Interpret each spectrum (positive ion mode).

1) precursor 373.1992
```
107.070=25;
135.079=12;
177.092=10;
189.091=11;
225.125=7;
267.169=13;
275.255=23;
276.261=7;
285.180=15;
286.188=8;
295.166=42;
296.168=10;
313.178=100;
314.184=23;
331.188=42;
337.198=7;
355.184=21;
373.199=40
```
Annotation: Main product ions: 331.188 C20H27O4+, 313.178 C20H25O3+, 295.166 C20H23O2+, 107.070 C4H11O3+. The ion is C22H29O5+. Possibly formed in the source. RT 295 s.

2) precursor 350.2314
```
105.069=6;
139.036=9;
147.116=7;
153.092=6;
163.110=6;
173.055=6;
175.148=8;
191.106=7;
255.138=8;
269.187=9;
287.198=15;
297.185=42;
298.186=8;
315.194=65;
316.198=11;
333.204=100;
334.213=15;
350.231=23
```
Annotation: Assigned ions: 333.204 C20H29O4+, 315.194 C20H27O3+, 287.198 C19H27O2+, 269.187 C19H25O+, 191.106 C12H15O2+, 105.069 C8H9+. C20H32NO4+; most likely C20H28O4 as [M+NH4]+. No structure assigned. RT 297 s.

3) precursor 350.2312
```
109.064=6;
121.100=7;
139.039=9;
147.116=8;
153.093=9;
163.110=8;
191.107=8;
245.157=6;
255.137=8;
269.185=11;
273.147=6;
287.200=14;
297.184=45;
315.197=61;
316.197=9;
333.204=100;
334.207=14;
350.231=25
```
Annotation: Fragment formulas: 333.204 C20H29O4+, 297.184 C20H25O2+. C20H32NO4+; most likely C20H28O4 as [M+NH4]+. No structure assigned. RT 298 s.

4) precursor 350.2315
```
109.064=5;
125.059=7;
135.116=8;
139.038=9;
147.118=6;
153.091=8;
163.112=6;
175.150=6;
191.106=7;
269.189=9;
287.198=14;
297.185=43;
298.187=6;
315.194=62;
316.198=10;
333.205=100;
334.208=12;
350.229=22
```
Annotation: Peaks explained: 333.205 C20H29O4+, 315.194 C20H27O3+. C20H32NO4+; most likely C20H28O4 as [M+NH4]+. No structure assigned. RT 299 s.

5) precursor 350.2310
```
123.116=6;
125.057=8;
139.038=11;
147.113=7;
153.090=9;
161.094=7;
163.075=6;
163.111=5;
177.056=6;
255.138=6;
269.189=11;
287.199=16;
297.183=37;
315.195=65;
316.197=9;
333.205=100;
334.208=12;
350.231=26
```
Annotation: C20H32NO4+; most likely C20H28O4 as [M+NH4]+. No structure assigned. RT 300 s.

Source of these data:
Sample origin: Euphorbia lagascae
Mass spectrometer: maXis
Extract: ethyl acetate then acetonitrile
Setting: botanical garden greenhouse
Method: LC-MS/MS reverse phase C18, ESI positive, qTOF maXis II
Material: whole plant, pooled specimens
Project: Metabolomic profiles of 43 Euphorbia species
